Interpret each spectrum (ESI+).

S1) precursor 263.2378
77.040	9 C6H5+ (C12H26O lost)
79.054	13 C6H7+ (C12H24O lost)
81.072	37
91.055	46 C7H7+ (C11H24O lost)
93.071	42 C7H9+ (C11H22O lost)
95.085	100 C7H11+ (C11H20O lost)
105.071	33 C8H9+ (C10H22O lost)
107.086	23 C8H11+ (C10H20O lost)
109.068	6
109.102	35 C8H13+ (C10H18O lost)
111.083	9
119.086	25 C9H11+ (C9H20O lost)
121.105	15
131.083	13
133.101	26 C10H13+ (C8H18O lost)
145.102	8
161.133	8 C12H17+ (C6H14O lost)
175.150	7 C13H19+ (C5H12O lost)
Identity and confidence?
The ion is C18H31O+. Likely class: Fatty Acyls. Estimated probability 1.00. Retention 7.8 min.

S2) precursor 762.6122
161.137	5
184.074	100 C12H10NO+
185.076	6
225.026	5
282.285	21
300.293	30 C18H38NO2+
301.299	5
318.300	6 C18H40NO3+
330.278	6
337.802	5
338.309	5
342.295	9
431.086	5
582.554	31 C40H72NO+ (C2H12O9 lost)
583.555	9
600.554	24 C36H74NO5+ (C6H10O5 lost)
625.521	7
723.498	6
Best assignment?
[M+H]+ of C42H83NO10. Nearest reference: HexCer 36:0;O4; the fit is partial. (hexosylceramide). Retention 10.7 min.

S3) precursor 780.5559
146.982	38 C4H4O4P+
184.074	70
185.074	4
377.268	14 C23H37O4+
378.274	3
401.271	6
425.276	3
427.284	100
428.288	23
429.290	5
575.499	6
595.471	4
597.488	16
598.490	7
719.462	4
721.485	11 C41H70O8P+ (C3H9N lost)
722.492	4
780.555	14 precursor
Which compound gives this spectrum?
Lipid PC 36:5 (C44H78NO8P, [M+H]+); chains and positions are not fixed. Estimated probability 0.92. Retention 7.9 min.

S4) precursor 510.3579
97.089	6
104.106	7 C5H14NO+
107.088	6
109.104	7
119.001	5
123.115	7 C9H15+
124.018	5
155.014	6
170.982	5
173.023	13
184.028	6
184.073	19 C5H15NO4P+
216.064	10
237.088	6 C9H18O5P+
313.301	10
338.348	21
369.339	100 C23H45O3+ (C2H8NO4P lost)
370.342	14
Identity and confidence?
The ion is C25H53NO7P+. Likely class: Glycerophospholipids. Estimated probability 1.00. Retention 7.9 min.

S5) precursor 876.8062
184.079	14
268.008	28
284.001	46
285.003	10
303.986	9
305.981	70
322.015	11
337.275	9 C21H37O3+
562.193	9
575.504	22 C37H67O4+
576.508	15
577.521	100 C37H69O4+
578.180	10
578.521	30
579.524	14
580.230	9
603.538	49 C39H71O4+
604.543	21
What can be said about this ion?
triacylglycerol; TG 52:2; C55H102O6; [M+NH4]+. Retention 10.5 min.

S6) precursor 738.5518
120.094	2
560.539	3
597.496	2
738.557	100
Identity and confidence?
Lipid HexCer 34:1;O3 (C40H77NO9, [M+Na]+); chains and positions are not fixed. Another ion of the same compound would help confirm this. Estimated probability 0.91. Retention 10.3 min.

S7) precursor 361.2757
79.054	19 C6H7+
91.055	100 C7H7+
93.068	45 C7H9+
95.087	36 C7H11+
105.070	74 C8H9+
107.084	22 C8H11+
109.103	16
115.053	17 C9H7+
117.070	34 C9H9+
119.085	54 C9H11+
128.063	20
129.065	29
131.085	33 C10H11+
133.101	33 C10H13+
135.118	16 C10H15+
143.086	31 C11H11+
145.098	32
147.116	39 C11H15+
Annotation?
C23H37O3+; most likely C23H36O3 as [M+H]+. No structure assigned. Likely class: Fatty Acyls. Estimated probability 0.78. Retention 7.7 min.
Chance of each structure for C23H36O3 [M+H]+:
0.17 O-Arachidonoyl Glycidol, CCCCCC=CCC=CCC=CCC=CCCCC(=O)OCC1CO1
0.83 none of these

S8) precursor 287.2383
91.056	26 C7H7+ (C13H24O lost)
105.071	100 C8H9+ (C12H22O lost)
106.074	13
107.086	13 C8H11+ (C12H20O lost)
117.073	32
119.085	26 C9H11+ (C11H20O lost)
128.064	25
129.072	35 C10H9+ (C10H22O lost)
131.086	51 C10H11+ (C10H20O lost)
133.105	33
135.079	13 C9H11O+ (C11H20 lost)
141.071	26 C11H9+ (C9H22O lost)
142.077	20
143.085	22 C11H11+ (C9H20O lost)
145.101	32 C11H13+ (C9H18O lost)
171.120	30
185.135	14
189.168	16
Annotation?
The ion is C20H31O+. Estimated probability 1.00. Retention 7.8 min.

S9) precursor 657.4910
105.070	65 C8H9+
107.087	58 C8H11+
109.101	48 C8H13+
119.087	79 C9H11+
121.103	51 C9H13+
131.086	100 C10H11+
133.104	71
135.117	48 C10H15+
145.101	95 C11H13+
147.118	72 C11H15+
159.117	67 C12H15+
161.133	62 C12H17+
173.133	90 C13H17+
175.150	47
187.148	62 C14H19+
201.166	51 C15H21+
215.180	52 C16H23+
329.248	83 C22H33O2+
What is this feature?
The ion is C44H65O4+. Likely class: Fatty Acyls. Estimated probability 0.95. Retention 8.1 min.

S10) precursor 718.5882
239.237	8 C16H31O+
256.263	17 C16H34NO+
264.269	28 C18H34N+
265.252	15 C18H33O+
282.281	55 C18H36NO+
283.250	5
283.283	14
298.277	5 C18H36NO2+
300.293	68 C18H38NO2+
301.291	11 C22H37+
318.302	47 C18H40NO3+
319.310	9
520.511	12 C34H66NO2+ (C6H14O7 lost)
521.511	5 C38H65+ (C2H15NO9 lost)
538.522	100 C34H68NO3+ (C6H12O6 lost)
539.527	38
556.531	48 C34H70NO4+ (C6H10O5 lost)
557.529	14 C38H69O2+ (C2H11NO7 lost)
What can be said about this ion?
C40H80NO9+; most likely C40H79NO9 as [M+H]+. No structure assigned. Likely class: Fatty Acyls. Estimated probability 0.94. Retention 10.1 min.

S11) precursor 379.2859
91.055	84 C7H7+
93.070	49 C7H9+
95.085	34 C7H11+
105.071	100 C8H9+
119.086	73 C9H11+
121.102	52 C9H13+
129.070	41 C10H9+
131.087	87 C10H11+
133.101	81 C10H13+
135.119	28
143.088	45
145.102	41 C11H13+
147.118	42 C11H15+
157.101	38 C12H13+
171.117	49 C13H15+
189.166	39 C14H21+ (C9H18O4 lost)
203.180	30 C15H23+ (C8H16O4 lost)
269.229	30 C20H29+ (C3H10O4 lost)
Annotation?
C23H39O4+; most likely C23H38O4 as [M+H]+. No structure assigned. Likely class: Glycerolipids. Estimated probability 0.94. Retention 7.7 min.

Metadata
Organism: Mus musculus
Acquired on: maXis
Study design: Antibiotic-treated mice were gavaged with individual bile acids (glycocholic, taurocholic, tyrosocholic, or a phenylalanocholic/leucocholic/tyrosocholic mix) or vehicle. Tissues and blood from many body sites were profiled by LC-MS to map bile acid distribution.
Run details: extract: methanol-water (7:3); method: C18 reverse phase, ESI positive, maXis Impact HD; treatment: gavage of phenylalanocholic, leucocholic and tyrosocholic acid mix; material: duodenum; background: antibiotic treated (ampicillin, vancomycin, neomycin, metronidazole); health: healthy
Dataset: Antibiotic Mice All Tissue
